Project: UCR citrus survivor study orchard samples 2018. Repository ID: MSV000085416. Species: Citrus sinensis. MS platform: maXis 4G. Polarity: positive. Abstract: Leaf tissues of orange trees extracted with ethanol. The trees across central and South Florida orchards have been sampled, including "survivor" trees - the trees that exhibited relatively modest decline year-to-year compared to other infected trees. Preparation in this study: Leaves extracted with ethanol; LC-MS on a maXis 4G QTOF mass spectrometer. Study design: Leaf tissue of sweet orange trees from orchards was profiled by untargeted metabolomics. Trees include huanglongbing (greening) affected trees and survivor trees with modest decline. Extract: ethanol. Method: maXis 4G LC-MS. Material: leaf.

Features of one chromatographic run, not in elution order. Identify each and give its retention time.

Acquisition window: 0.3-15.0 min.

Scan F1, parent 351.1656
351.1660 100 C16H23N4O5+ (precursor)
177.0547 65 C10H9O3+
145.0278 26 C9H5O2+
175.1176 19 C6H15N4O2+
190.0866 10 C11H12NO2+
349.1410 9
178.0586 8
231.0517 5
149.0592 4 C9H9O2+
201.0989 4
130.0964 4 C5H12N3O+
85.0275 4 C4H5O2+
171.1381 4 C10H19O2+
153.1260 4 C10H17O+
334.1470 3
127.0345 3
146.0309 3
87.0803 2
117.0324 2
114.1043 2
186.0585 2
173.1185 2
171.1052 2
349.0932 2
151.1100 2
93.0685 2
192.0659 2
169.1226 2
Result: C16H23N4O5+; most likely C16H22N4O5 as [M+H]+. No structure assigned. Eluted at 1.38 min.
Possible structures for C16H22N4O5 [M+H]+ (probability): COc1cc(C=CC(=O)NC(CCCNC(=N)N)C(=O)O)ccc1O (in silico), p=13% | none of these, p=87%

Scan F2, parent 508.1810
242.1178 100 C15H16NO2+
508.1816 69 C24H30NO11+ (precursor)
260.1277 48 C15H18NO3+
188.0708 27 C11H10NO2+
210.0910 18 C14H12NO+
243.1205 16
212.0699 15 C13H10NO2+
207.0654 15 C11H11O4+
281.0783 12
251.0670 10
346.0920 9 C17H16NO7+
177.0558 8
261.1305 8
130.0639 6 C9H8N+
316.0446 4 C15H10NO7+
189.0729 4
211.0968 4
227.0943 4
269.0834 3
488.1886 3
213.0734 3
326.1390 3
175.0387 3
299.0906 3
224.1047 2
212.1042 2
145.0507 2
347.0939 2
Result: C24H30NO11+; most likely C24H29NO11 as [M+H]+. No structure assigned. Class: Quinolines and derivatives. Eluted at 2.08 min.

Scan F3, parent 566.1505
318.0974 100 C16H16NO6+
303.0728 49 C15H13NO6+•
177.0555 37
566.1495 33 C25H28NO14+ (precursor)
319.0993 17
433.1161 13 C24H19NO7+•
145.0293 9
246.0401 9 C12H8NO5+
178.0551 9
207.0636 8 C11H11O4+
313.0686 8 C17H13O6+
288.0529 8
563.2375 7
285.0616 5
121.1012 5 C9H13+
415.1029 5
159.0744 5
123.1153 5
351.1077 5 C17H19O8+
167.0742 5
302.0650 4 C15H12NO6+
405.1214 4
137.0608 4
205.0451 4
283.0580 4 C16H11O5+
177.0258 4
319.1542 4 C18H23O5+
316.1558 4
Result: Composition C25H28NO14+; not identified further. Eluted at 3.15 min.

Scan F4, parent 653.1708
347.0764 100 C17H15O8+
348.0789 19
332.0529 18 C16H12O8+•
127.0387 8 C6H7O3+
349.0835 4
333.0552 3
145.0493 3 C6H9O4+
317.0257 3
345.0980 2
109.0287 2 C6H5O2+
85.0282 2 C4H5O2+
Result: Level 3: related to the [M+H]+ ion of Spinacetin 3-gentiobioside, COc1cc(-c2oc3cc(O)c(OC)c(O)c3c(=O)c2OC2OC(COC3OC(CO)C(O)C(O)C3O)C(O)C(O)C2O)ccc1O, with -H2O (-18.0106 Da). Ion formula C29H33O17+. Probably water lost: an anhydro form, or an in-source dehydration ion of the same compound; the site is not known. The formula is firmer than the structure. Eluted at 2.89 min.

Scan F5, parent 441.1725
441.1731 100 C19H30NaO10+ (precursor)
397.1835 15 C18H30NaO8+
289.0518 5 C9H14NaO9+
439.1561 5
355.1726 4 C16H28NaO7+
423.1633 3
258.1151 3
287.0392 2 C11H11O9+
398.1830 2
135.1161 2 C10H15+
127.0383 2 C6H7O3+
191.1414 2
188.0696 2
137.0946 1
193.1156 1
379.1691 1
407.1785 1
85.0288 1 C4H5O2+
243.0451 1
133.0983 1
192.0662 1
105.0262 1
271.0412 1 C9H12NaO8+
260.1266 1
399.1949 1
109.0981 1
107.0857 1 C8H11+
337.1653 1
Result: C19H30NaO10+; most likely C19H30O10 as [M+Na]+. No structure assigned. Eluted at 2.56 min.

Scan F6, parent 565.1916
207.0645 100 C11H11O4+
257.0798 78 C15H13O4+
147.0651 21 C6H11O4+
175.0364 21
153.0180 20 C7H5O4+
369.1185 19 C17H21O9+
129.0545 16 C6H9O3+
85.0280 15 C4H5O2+
177.0544 13 C10H9O3+
318.0994 12
419.1342 12 C21H23O9+
258.0865 12
563.2121 11
109.0288 11 C6H5O2+
313.0694 11 C17H13O6+
563.2587 9
303.0701 9 C12H15O9+
133.1007 9 C10H13+
121.0996 8
165.0579 8
259.0939 8
121.0643 7 C8H9O+
131.0522 7
167.1054 7 C10H15O2+
519.2619 7
282.0735 7
433.1090 7
163.0393 6 C9H7O3+
Result: C27H33O13+; most likely C27H32O13 as [M+H]+. No structure assigned. Eluted at 3.37 min.
Possible structures for C27H32O13 [M+H]+ (probability): Pinocembrin 7-rhamnosylglucoside, CC1OC(OC2C(Oc3cc(O)c4c(c3)OC(c3ccccc3)CC4=O)OC(CO)C(O)C2O)C(O)C(O)C1O, p=8% | CC1OC(OCC2OC(Oc3cc(O)c4c(c3)OC(c3ccccc3)CC4=O)C(O)C(O)C2O)C(O)C(O)C1O, p=3% | none of these, p=89%

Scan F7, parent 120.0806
120.0811 100 C8H10N+ (precursor)
103.0535 13 C8H7+
93.0696 6 C7H9+
91.0532 5 C7H7+
102.0543 2
101.1324 2
92.0275 2
104.0582 2
78.9841 2
109.0483 2
102.0896 1
Result: Composition C8H10N+; not identified further. Eluted at 0.50 min.

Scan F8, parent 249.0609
127.0382 100 C6H7O3+
85.0282 79 C4H5O2+
87.0076 35 C3H3O3+
97.0274 29 C5H5O2+
99.0442 29 C5H7O2+
109.0279 26 C6H5O2+
81.0331 24 C5H5O+
105.0176 22 C3H5O4+
120.0781 18
231.0518 17
145.0509 15
159.0271 10
213.0406 9
206.0800 9
147.0319 7
115.0384 4 C5H7O3+
129.0227 4
249.0576 4 C9H13O8+ (precursor)
232.0379 4
91.0394 4
119.0818 3
189.0427 3
111.0093 3
123.0715 3
141.0563 3
129.0411 3
238.0682 3
159.0779 3
Result: Composition C9H13O8+; not identified further. Eluted at 1.98 min.
Possible structures (probability): O=C(O)CC(=O)OCC1OC(O)C(O)C(O)C1O as [M+H-H2O]+, p=17% | O=C1CC(=O)OC2C(O)C(O)OC(CO1)C2O as [M+H]+, p=3% | none of these, p=80%

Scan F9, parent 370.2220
130.0858 100 C6H12NO2+
370.2222 59 C19H32NO6+ (precursor)
177.0547 17 C10H9O3+
145.0276 6 C9H5O2+
149.0599 5 C9H9O2+
131.0890 4
167.0704 4
308.2184 2
178.0563 2
Result: Formula C19H31NO6 ([M+H]+), rings plus double bonds: 5. No structure assigned. Eluted at 1.47 min.

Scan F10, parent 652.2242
652.2244 100 C30H38NO15+ (precursor)
502.1713 20 C25H28NO10+
400.1395 18 C21H22NO7+
247.0570 16
520.1830 14
264.0877 14
366.1154 13 C17H20NO8+
121.0278 11 C7H5O2+
348.1110 8 C10H22NO12+
382.1292 8
271.0605 8 C15H11O5+
532.1841 7
177.0567 7 C13H7N+•
466.1479 7
288.0864 6 C15H14NO5+
203.0672 6
384.1313 6
401.1453 6
262.1086 5
327.1580 5 C20H23O4+
484.1598 5 C25H26NO9+
503.1701 5 C29H27O8+
365.1036 5
521.1900 5 C25H31NO11+•
406.1284 5
220.0980 5
207.0678 5 C14H9NO+•
347.0909 5 C21H15O5+
Result: C30H38NO15+; most likely C30H37NO15 as [M+H]+. No structure assigned. Eluted at 1.72 min.

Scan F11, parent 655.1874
347.0766 100 C17H15O8+
332.0515 23 C16H12O8+•
348.0800 20
509.1263 8 C23H25O13+
349.0814 6
85.0278 4
333.0541 4
317.0284 3
147.0661 3
129.0550 2
Result: Composition C29H35O17+; not identified further. Class: Flavonoids. Eluted at 2.74 min.

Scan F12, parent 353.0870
177.0544 100 C10H9O3+
351.1662 92
217.0491 58 C12H9O4+
105.0182 46 C3H5O4+
147.0420 39
145.0488 33 C6H9O4+
127.0393 32 C6H7O3+
85.0274 31 C4H5O2+
97.0285 29 C5H5O2+
231.0498 28 C9H11O7+
145.0292 26
249.0589 18 C9H13O8+
175.1183 18
87.0054 16
293.0695 15
119.0501 12
163.0407 12
190.0876 11
353.0827 11 C16H17O9+ (precursor)
351.0715 10
182.0812 10
245.0478 10
171.1373 9
192.0647 9
189.0459 9
305.0618 9
97.0624 8
144.0787 8
Result: Composition C16H17O9+; not identified further. Eluted at 1.25 min.
